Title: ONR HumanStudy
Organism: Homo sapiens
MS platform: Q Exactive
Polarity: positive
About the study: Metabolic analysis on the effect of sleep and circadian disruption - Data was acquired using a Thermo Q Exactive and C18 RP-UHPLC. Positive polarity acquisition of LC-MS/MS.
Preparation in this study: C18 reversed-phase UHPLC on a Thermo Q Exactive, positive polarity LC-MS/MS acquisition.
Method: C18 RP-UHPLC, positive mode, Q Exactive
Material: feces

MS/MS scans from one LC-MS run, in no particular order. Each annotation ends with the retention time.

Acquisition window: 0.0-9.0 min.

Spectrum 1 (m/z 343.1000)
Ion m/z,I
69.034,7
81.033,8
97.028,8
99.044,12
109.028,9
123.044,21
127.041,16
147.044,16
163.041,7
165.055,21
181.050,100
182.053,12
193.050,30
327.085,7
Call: Composition C15H19O9+; not identified further. Estimated probability 0.99. It comes off at 1.5 min.
Peak assignments: 69.034 C4H5O+; 81.033 C5H5O+; 97.028 C5H5O2+; 99.044 C5H7O2+; 109.028 C6H5O2+; 123.044 C7H7O2+; 147.044 C9H7O2+; 165.055 C9H9O3+; 181.050 C9H9O4+; 193.050 C10H9O4+

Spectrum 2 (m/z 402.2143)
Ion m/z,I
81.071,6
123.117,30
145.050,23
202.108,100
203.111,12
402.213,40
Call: Likely formula C19H31NO8 ([M+H]+, ion C19H32NO8+). Class: Carboxylic acids and derivatives. Estimated probability 0.98. It comes off at 1.5 min.
Structure candidates for C19H31NO8 [M+H]+, most likely first: CC1(C)CC(OC(=O)CCC(=O)O)CC(C)(C)N1CCOC(=O)CCC(=O)O (in silico) (0.22); none of these (0.78)
Peak assignments: 81.071 C6H9+; 123.117 C9H15+; 145.050 C6H9O4+; 202.108 C9H16NO4+; 402.213 C19H32NO8+ precursor

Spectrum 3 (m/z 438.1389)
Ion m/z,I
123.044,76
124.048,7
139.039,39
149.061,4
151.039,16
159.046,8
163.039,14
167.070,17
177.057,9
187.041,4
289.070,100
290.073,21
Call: Likely formula C20H20O10 ([M+NH4]+, ion C20H24NO10+). Class: Flavonoids. Estimated probability 0.98. It comes off at 1.2 min.
Peak assignments: 123.044 C7H7O2+; 139.039 C7H7O3+; 149.061 C9H9O2+; 151.039 C8H7O3+; 163.039 C9H7O3+; 167.070 C9H11O3+; 289.070 C15H13O6+

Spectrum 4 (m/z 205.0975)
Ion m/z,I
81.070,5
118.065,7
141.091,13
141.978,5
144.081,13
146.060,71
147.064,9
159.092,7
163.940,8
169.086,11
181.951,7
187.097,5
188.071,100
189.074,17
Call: Level 3: C11H12N2O2 | [M+H]+ | Tryptophan or isomer | NC(Cc1c[nH]c2ccccc12)C(=O)O Ambiguous: O=C(O)CNCc1c[nH]c2ccccc12 fits too. Belongs to Indoles and derivatives. It comes off at 0.7 min.
Peak assignments: 118.065 C8H8N+; 144.081 C10H10N+; 146.060 C9H8NO+; 159.092 C10H11N2+; 188.071 C11H10NO2+

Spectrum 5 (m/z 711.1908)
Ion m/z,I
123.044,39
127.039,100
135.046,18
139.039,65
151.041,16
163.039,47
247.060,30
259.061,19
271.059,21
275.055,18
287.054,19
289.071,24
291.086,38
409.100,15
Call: Likely formula C35H34O16 ([M+H]+, ion C35H35O16+). Class: Flavonoids. Estimated probability 0.96. It comes off at 1.5 min.
Structure candidates for C35H34O16 [M+H]+, most likely first: Oc1cc(O)c2c(c1)OC(c1ccc(O)c(O)c1)C(OC1OCC(O)C(O)C1O)C2c1c(O)cc(O)c2c1OC(c1ccc(O)c(O)c1)C(O)C2 (in silico) (0.16); Oc1cc(O)c2c(c1)OC(c1ccc(O)c(O)c1)C(O)C2c1c(OC2OCC(O)C(O)C2O)cc(O)c2c1OC(c1ccc(O)c(O)c1)C(O)C2 (0.06); none of these (0.78)
Peak assignments: 123.044 C7H7O2+; 127.039 C6H7O3+; 139.039 C7H7O3+; 163.039 C9H7O3+; 247.060 C13H11O5+; 259.061 C14H11O5+; 271.059 C15H11O5+; 275.055 C14H11O6+; 287.054 C15H11O6+; 289.071 C15H13O6+; 291.086 C15H15O6+; 409.100 C15H21O13+

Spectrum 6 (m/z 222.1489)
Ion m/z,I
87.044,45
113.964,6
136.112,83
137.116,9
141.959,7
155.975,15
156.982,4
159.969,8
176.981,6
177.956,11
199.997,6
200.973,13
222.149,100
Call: Composition C13H20NO2+; not identified further. Estimated probability 0.91. It comes off at 1.5 min.
Peak assignments: 87.044 C4H7O2+; 136.112 C9H14N+; 222.149 C13H20NO2+ precursor

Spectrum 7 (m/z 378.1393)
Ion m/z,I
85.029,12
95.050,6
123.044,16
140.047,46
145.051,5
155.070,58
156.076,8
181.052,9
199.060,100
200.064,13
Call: [M+NH4]+ of C15H20O10: Glucosyringic acid, COc1cc(C(=O)O)cc(OC)c1OC1OC(CO)C(O)C(O)C1O, or an isomer much like it. Class: Tannins. Estimated probability 0.94. It comes off at 0.7 min.
Structure candidates for C15H20O10 [M+NH4]+, most likely first: Glucosyringic acid, COc1cc(C(=O)O)cc(OC)c1OC1OC(CO)C(O)C(O)C1O (0.40); Benzoic acid + 1O, 2MeO, O-Hex, COc1cc(C(=O)OC2OC(CO)C(O)C(O)C2O)cc(OC)c1O (0.12); none of these (0.48)
Peak assignments: 85.029 C4H5O2+; 95.050 C6H7O+; 123.044 C7H7O2+; 155.070 C8H11O3+; 199.060 C9H11O5+

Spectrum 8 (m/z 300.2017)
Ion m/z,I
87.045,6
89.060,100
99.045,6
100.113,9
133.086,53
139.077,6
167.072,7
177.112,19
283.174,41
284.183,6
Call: Best structure, with high confidence: Hexaethylene glycol, OCCOCCOCCOCCOCCOCCO (C12H26O7, [M+NH4]+). Class: Organooxygen compounds. Estimated probability 0.91. It comes off at 1.4 min.
Structure candidates for C12H26O7 [M+NH4]+, most likely first: Hexaethylene glycol, OCCOCCOCCOCCOCCOCCO (0.91); none of these (0.09)
Peak assignments: 87.045 C4H7O2+; 89.060 C4H9O2+ from *CCOCCO; 99.045 C5H7O2+; 133.086 C6H13O3+ from *CCOCCOCCO; 283.174 C12H27O7+

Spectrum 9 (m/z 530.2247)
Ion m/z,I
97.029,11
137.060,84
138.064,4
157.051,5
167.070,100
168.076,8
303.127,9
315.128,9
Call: Likely formula C24H32O12 ([M+NH4]+, ion C24H36NO12+). Estimated probability 0.98. It comes off at 0.7 min.
Peak assignments: 97.029 C5H5O2+; 137.060 C8H9O2+; 167.070 C9H11O3+; 303.127 C10H23O10+; 315.128 C11H23O10+

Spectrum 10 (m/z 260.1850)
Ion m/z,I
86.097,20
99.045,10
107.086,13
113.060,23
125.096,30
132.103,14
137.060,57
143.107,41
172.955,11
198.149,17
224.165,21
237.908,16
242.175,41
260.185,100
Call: Tentative composition C13H26NO4+. Estimated probability 0.69. It comes off at 0.8 min.
Peak assignments: 86.097 C5H12N+; 99.045 C5H7O2+; 107.086 C8H11+; 113.060 C6H9O2+; 132.103 C6H14NO2+; 137.060 C8H9O2+; 143.107 C8H15O2+; 198.149 C11H20NO2+; 224.165 C13H22NO2+; 242.175 C13H24NO3+; 260.185 C13H26NO4+ precursor

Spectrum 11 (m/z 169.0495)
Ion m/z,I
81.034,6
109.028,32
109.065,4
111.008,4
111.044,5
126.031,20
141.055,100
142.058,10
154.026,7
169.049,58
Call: Composition C8H9O4+; not identified further. Estimated probability 1.00. It comes off at 1.4 min.
Peak assignments: 81.034 C5H5O+; 109.028 C6H5O2+; 111.008 C5H3O3+; 111.044 C6H7O2+; 141.055 C7H9O3+; 169.049 C8H9O4+ precursor

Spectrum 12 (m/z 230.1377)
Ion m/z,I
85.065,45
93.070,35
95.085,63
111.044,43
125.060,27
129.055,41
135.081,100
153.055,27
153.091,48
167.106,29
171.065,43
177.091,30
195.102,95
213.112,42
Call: Likely formula C11H16O4 ([M+NH4]+, ion C11H20NO4+). Estimated probability 0.99. It comes off at 1.5 min.
Peak assignments: 85.065 C5H9O+; 93.070 C7H9+; 95.085 C7H11+; 111.044 C6H7O2+; 125.060 C7H9O2+; 129.055 C6H9O3+; 135.081 C9H11O+; 153.055 C8H9O3+; 153.091 C9H13O2+; 167.106 C10H15O2+; 171.065 C8H11O4+; 177.091 C11H13O2+; 195.102 C11H15O3+; 213.112 C11H17O4+

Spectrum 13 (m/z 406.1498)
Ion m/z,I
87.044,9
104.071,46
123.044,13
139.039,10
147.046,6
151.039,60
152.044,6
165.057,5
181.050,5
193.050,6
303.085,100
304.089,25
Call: Likely formula C20H23NO8 ([M+H]+, ion C20H24NO8+). Class: Flavonoids. Estimated probability 0.95. It comes off at 1.1 min.
Structure candidates for C20H23NO8 [M+H]+, most likely first: O=C(O)CCCNCc1c(O)cc(O)c2c1OC(c1ccc(O)c(O)c1)C(O)C2 (in silico) (0.20); none of these (0.80)
Peak assignments: 87.044 C4H7O2+; 104.071 C4H10NO2+; 123.044 C7H7O2+; 139.039 C7H7O3+; 151.039 C8H7O3+; 181.050 C9H9O4+; 193.050 C10H9O4+; 303.085 C16H15O6+

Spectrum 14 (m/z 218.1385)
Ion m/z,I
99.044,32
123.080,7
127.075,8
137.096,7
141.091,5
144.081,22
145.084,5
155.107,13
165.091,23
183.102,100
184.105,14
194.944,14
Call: Likely formula C10H16O4 ([M+NH4]+, ion C10H20NO4+). Estimated probability 0.98. It comes off at 1.3 min.
Structure candidates for C10H16O4 [M+NH4]+, most likely first: 6,9-dioxo-decanoic acid, CC(=O)CCC(=O)CCCCC(=O)O (0.18); none of these (0.82)
Peak assignments: 99.044 C5H7O2+; 123.080 C8H11O+; 127.075 C7H11O2+; 137.096 C9H13O+; 141.091 C8H13O2+; 155.107 C9H15O2+; 165.091 C10H13O2+; 183.102 C10H15O3+

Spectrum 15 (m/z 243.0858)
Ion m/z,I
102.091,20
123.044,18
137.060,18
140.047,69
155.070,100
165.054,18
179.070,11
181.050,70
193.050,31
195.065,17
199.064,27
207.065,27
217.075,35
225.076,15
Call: Likely formula C11H14O6 ([M+H]+, ion C11H15O6+). Class: Organooxygen compounds. Estimated probability 0.95. It comes off at 0.9 min.
Structure candidates for C11H14O6 [M+H]+, most likely first: 2,3-dihydroxy-1-(4-hydroxy-3,5-dimethoxyphenyl)propan-1-one, COc1cc(C(=O)C(O)CO)cc(OC)c1O (0.48); methyl 2-hydroxy-2-(4-hydroxy-3,5-dimethoxyphenyl)acetate, COC(=O)C(O)c1cc(OC)c(O)c(OC)c1 (0.04); none of these (0.48)
Peak assignments: 123.044 C7H7O2+; 137.060 C8H9O2+; 155.070 C8H11O3+; 165.054 C9H9O3+; 179.070 C10H11O3+; 181.050 C9H9O4+; 193.050 C10H9O4+; 195.065 C10H11O4+; 207.065 C11H11O4+; 225.076 C11H13O5+

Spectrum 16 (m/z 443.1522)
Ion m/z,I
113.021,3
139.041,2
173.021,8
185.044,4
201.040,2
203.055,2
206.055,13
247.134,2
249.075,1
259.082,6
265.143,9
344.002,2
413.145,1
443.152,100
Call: Likely formula C18H28O11 ([M+Na]+, ion C18H28NaO11+). Estimated probability 0.94. It comes off at 1.3 min.
Peak assignments: 113.021 C3H6NaO3+; 173.021 C8H6NaO3+; 185.044 C8H9O5+; 201.040 C8H9O6+; 203.055 C8H11O6+; 247.134 C15H19O3+; 249.075 C11H14NaO5+; 259.082 C11H15O7+; 413.145 C17H26NaO10+; 443.152 C18H28NaO11+ precursor

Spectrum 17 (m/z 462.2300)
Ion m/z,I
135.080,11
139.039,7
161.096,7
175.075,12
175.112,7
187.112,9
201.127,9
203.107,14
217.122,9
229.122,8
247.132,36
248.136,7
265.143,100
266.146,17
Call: Likely formula C21H32O10 ([M+NH4]+, ion C21H36NO10+). Class: Prenol lipids. Estimated probability 0.99. It comes off at 1.3 min.
Structure candidates for C21H32O10 [M+NH4]+, most likely first: dihydrophaseic acid 4-O-glucoside, CC(C=CC1(O)C2(C)COC1(C)CC(OC1OC(CO)C(O)C(O)C1O)C2)=CC(=O)O (0.28); CC1C2(OC3OC(CO)C(O)C(O)C3O)CC34CC(=O)OC3(CC(O)C4C)C1(C)CO2 (0.05); none of these (0.67)
Peak assignments: 135.080 C9H11O+; 139.039 C7H7O3+; 161.096 C11H13O+; 175.075 C11H11O2+; 175.112 C12H15O+; 187.112 C13H15O+; 201.127 C14H17O+; 203.107 C13H15O2+; 217.122 C14H17O2+; 229.122 C15H17O2+; 247.132 C15H19O3+; 265.143 C15H21O4+

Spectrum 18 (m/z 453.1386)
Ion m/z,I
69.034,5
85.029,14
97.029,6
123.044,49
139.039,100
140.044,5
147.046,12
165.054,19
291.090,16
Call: Likely formula C21H24O11 ([M+H]+, ion C21H25O11+). Class: Flavonoids. Estimated probability 0.98. It comes off at 0.9 min.
Structure candidates for C21H24O11 [M+H]+, most likely first: Catechin 7-O-glucopyranoside, OCC1OC(Oc2cc(O)c3c(c2)OC(c2ccc(O)c(O)c2)C(O)C3)C(O)C(O)C1O (0.50); Catechin-5-O-glucoside, OCC1OC(Oc2cc(O)cc3c2CC(O)C(c2ccc(O)c(O)c2)O3)C(O)C(O)C1O (0.17); Catechin 4'-O-glucopyranoside, OCC1OC(Oc2ccc(C3Oc4cc(O)cc(O)c4CC3O)cc2O)C(O)C(O)C1O (0.07); Catechin 3'-glucoside, OCC1OC(Oc2cc(C3Oc4cc(O)cc(O)c4CC3O)ccc2O)C(O)C(O)C1O (0.05); none of these (0.21)
Peak assignments: 69.034 C4H5O+; 85.029 C4H5O2+; 97.029 C5H5O2+; 123.044 C7H7O2+; 139.039 C7H7O3+; 165.054 C9H9O3+
